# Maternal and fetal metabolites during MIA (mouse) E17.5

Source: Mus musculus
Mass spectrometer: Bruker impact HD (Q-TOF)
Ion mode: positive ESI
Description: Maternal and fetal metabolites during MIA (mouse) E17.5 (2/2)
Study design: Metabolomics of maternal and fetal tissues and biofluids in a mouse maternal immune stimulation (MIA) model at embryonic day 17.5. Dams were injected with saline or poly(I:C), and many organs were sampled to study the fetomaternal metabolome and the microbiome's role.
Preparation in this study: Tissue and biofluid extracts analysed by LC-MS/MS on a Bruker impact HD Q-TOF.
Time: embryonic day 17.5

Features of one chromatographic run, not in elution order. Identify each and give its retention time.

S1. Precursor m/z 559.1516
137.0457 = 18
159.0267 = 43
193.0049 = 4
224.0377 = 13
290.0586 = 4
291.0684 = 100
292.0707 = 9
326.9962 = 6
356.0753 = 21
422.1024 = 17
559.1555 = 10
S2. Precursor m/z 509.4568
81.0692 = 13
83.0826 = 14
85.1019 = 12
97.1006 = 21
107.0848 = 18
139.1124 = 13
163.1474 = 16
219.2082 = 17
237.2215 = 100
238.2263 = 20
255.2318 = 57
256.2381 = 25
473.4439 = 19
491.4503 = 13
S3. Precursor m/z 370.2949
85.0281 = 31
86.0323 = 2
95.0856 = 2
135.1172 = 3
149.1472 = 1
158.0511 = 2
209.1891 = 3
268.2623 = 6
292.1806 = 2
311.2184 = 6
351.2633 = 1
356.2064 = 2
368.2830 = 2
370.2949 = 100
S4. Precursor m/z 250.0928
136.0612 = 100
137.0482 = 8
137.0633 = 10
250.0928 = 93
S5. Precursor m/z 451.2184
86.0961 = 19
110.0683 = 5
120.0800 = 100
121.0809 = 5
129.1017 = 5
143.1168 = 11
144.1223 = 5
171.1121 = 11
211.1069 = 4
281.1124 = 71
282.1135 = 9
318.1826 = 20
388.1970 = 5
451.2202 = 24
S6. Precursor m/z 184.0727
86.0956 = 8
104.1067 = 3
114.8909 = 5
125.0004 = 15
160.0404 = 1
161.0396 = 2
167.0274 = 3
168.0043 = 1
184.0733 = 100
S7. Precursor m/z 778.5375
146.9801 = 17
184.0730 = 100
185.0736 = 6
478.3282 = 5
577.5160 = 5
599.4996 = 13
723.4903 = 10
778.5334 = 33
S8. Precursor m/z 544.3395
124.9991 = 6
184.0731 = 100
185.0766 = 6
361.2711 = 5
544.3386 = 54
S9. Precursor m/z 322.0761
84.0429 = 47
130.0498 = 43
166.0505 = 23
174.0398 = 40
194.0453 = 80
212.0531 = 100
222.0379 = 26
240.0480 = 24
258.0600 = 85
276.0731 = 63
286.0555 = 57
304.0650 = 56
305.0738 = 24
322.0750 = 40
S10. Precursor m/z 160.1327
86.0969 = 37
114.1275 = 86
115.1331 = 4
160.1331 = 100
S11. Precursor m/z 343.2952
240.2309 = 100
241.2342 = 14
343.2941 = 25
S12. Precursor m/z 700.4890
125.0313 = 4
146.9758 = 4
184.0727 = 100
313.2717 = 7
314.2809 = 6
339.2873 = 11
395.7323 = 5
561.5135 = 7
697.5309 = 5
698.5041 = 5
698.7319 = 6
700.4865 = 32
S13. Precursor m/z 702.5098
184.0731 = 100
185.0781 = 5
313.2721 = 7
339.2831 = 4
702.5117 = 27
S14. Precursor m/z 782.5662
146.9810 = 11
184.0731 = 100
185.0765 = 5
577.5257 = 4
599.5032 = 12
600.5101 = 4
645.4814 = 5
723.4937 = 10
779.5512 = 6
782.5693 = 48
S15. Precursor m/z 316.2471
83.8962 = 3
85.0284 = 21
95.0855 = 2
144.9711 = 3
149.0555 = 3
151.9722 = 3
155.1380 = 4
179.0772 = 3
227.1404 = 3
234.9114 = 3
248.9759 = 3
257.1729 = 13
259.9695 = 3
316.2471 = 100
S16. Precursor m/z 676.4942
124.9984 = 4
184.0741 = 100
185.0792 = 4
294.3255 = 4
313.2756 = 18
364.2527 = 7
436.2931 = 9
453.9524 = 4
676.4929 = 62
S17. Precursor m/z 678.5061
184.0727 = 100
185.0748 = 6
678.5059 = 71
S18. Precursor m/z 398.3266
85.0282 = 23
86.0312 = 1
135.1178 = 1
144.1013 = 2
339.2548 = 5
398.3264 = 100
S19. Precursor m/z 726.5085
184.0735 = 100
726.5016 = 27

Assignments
S1 (559.1516): Ion formula C20H24N8NaO10+; adduct and structure open. Class: Purine nucleosides. Confidence 0.96. Observed at 1.2 min.
Annotated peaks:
  559.1555: precursor
  137.0457: C5H5N4O+
S2 (509.4568): Ion formula C32H61O4+; adduct and structure open. Confidence 0.96. Observed at 6.7 min.
Annotated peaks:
  255.2318: C16H31O2+
  237.2215: C16H29O+
  163.1474: C12H19+
  139.1124: C9H15O+
  107.0848: C8H11+
  97.1006: C7H13+
  85.1019: C6H13+
  81.0692: C6H9+
S3 (370.2949): Lipid: CAR 14:1 (C21H39NO4, [M+H]+). The chain is known only by its carbons and double bonds. Observed at 3.5 min.
Annotated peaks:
  370.2949: precursor
  268.2623: C17H34NO+
  209.1891: C14H25O+
  135.1172: C10H15+
  95.0856: C7H11+
  85.0281: C4H5O2+
S4 (250.0928): Ion formula C10H12N5O3+; adduct and structure open. Another ion of the same compound would help confirm this. Confidence 0.92. Observed at 1.7 min.
Annotated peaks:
  250.0928: precursor
  136.0612: C5H6N5+
S5 (451.2184): Likely formula C21H30N4O7 ([M+H]+, ion C21H31N4O7+). Class: Polypeptides. Confidence 0.95. Observed at 2.1 min.
Annotated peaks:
  451.2202: precursor
  281.1124: C13H17N2O5+
  211.1069: C10H15N2O3+
  171.1121: C8H15N2O2+
  143.1168: C7H15N2O+
  129.1017: C6H13N2O+
  120.0800: C8H10N+
  86.0961: C5H12N+
S6 (184.0727): Ion formula C5H15NO4P+; adduct and structure open. Confidence 1.00. Observed at 0.3 min.
Annotated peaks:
  184.0733: precursor
  125.0004: C2H6O4P+
  104.1067: C5H14NO+
  86.0956: C5H12N+
S7 (778.5375): Likely formula C44H76NO8P ([M+H]+, ion C44H77NO8P+). Class: Glycerophospholipids. Observed at 10.0 min.
Annotated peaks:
  778.5334: precursor
  723.4903: C41H72O8P+
  599.4996: C39H67O4+
  577.5160: C37H69O4+
  478.3282: C24H49NO6P+
  184.0730: C5H15NO4P+
S8 (544.3395): Likely formula C28H50NO7P ([M+H]+, ion C28H51NO7P+). Class: Glycerophospholipids. Observed at 4.0 min.
Annotated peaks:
  361.2711: C23H37O3+
  184.0731: C5H15NO4P+
  124.9991: C2H6O4P+
S9 (322.0761): Likely formula C11H15NO10 ([M+H]+, ion C11H16NO10+). Class: Carboxylic acids and derivatives. Confidence 0.95. Observed at 0.4 min.
Possible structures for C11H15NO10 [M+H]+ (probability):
  O=C(O)CCC(NC(=O)CC(O)(CC(=O)O)C(=O)O)C(=O)O 0.37
  O=C(O)CCC(NC(=O)C(O)(CC(=O)O)CC(=O)O)C(=O)O 0.11
  NC(CCC(=O)O)C(=O)OC(CC(=O)O)(CC(=O)O)C(=O)O 0.06
  none of these 0.46
Annotated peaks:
  322.0750: precursor
  305.0738: C11H15NO9+•
  304.0650: C11H14NO9+
  286.0555: C11H12NO8+
  258.0600: C10H12NO7+
  194.0453: C9H8NO4+
  174.0398: C6H8NO5+
  166.0505: C8H8NO3+
  130.0498: C5H8NO3+
S10 (160.1327): Ion formula C8H18NO2+; adduct and structure open. Class: Carboxylic acids and derivatives. Confidence 1.00. Observed at 2.0 min.
Annotated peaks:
  160.1331: precursor
  114.1275: C7H16N+
  86.0969: C5H12N+
S11 (343.2952): Ion formula C19H39N2O3+; adduct and structure open. Class: Carboxylic acids and derivatives. Observed at 3.0 min.
Annotated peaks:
  343.2941: precursor
  240.2309: C15H30NO+
S12 (700.4890): Lipid: PC 30:3 (C38H70NO8P, [M+H]+). Sum composition; the individual chains are not resolved. Observed at 9.1 min.
Annotated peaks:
  700.4865: precursor
  339.2873: C21H39O3+
  313.2717: C19H37O3+
  184.0727: C5H15NO4P+
S13 (702.5098): [M+H]+ of PC 30:2, C38H72NO8P (rule-based lipid annotation). Only the total of carbons and double bonds is known. Observed at 9.8 min.
Annotated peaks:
  702.5117: precursor
  313.2721: C19H37O3+
  184.0731: C5H15NO4P+
S14 (782.5662): Ion formula C42H82NNaO8P+; adduct and structure open. Class: Glycerophospholipids. Confidence 0.97. Observed at 9.8 min.
Annotated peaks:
  782.5693: precursor
  723.4937: C39H73NaO8P+
  599.5032: C39H67O4+
  146.9810: C2H5NaO4P+
S15 (316.2471): acylcarnitine; CAR 10:0; C17H33NO4; [M+H]+. Branching and the place of the chain on the backbone are not determined. Observed at 2.9 min.
Annotated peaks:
  316.2471: precursor
  257.1729: C14H25O4+
  95.0855: C7H11+
  85.0284: C4H5O2+
S16 (676.4942): PC 28:1, C36H70NO8P, [M+H]+; phosphatidylcholine by its class-specific fragments. Observed at 9.4 min.
Annotated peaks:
  676.4929: precursor
  313.2756: C22H35N+•
S17 (678.5061): Likely formula C36H72NO8P ([M+H]+, ion C36H73NO8P+). Class: Glycerophospholipids. Confidence 1.00. Observed at 10.0 min.
Annotated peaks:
  678.5059: precursor
  184.0727: C5H15NO4P+
S18 (398.3266): Likely formula C23H44NO4 ([M]+, ion C23H44NO4+). Class: Fatty Acyls. Observed at 4.2 min.
Annotated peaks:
  398.3264: precursor
  144.1013: C7H14NO2+
  85.0282: C4H5O2+
S19 (726.5085): phosphatidylcholine; PC 32:4; C40H72NO8P; [M+H]+. Only the total of carbons and double bonds is known. Observed at 9.3 min.
Annotated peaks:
  726.5016: precursor
  184.0735: C5H15NO4P+
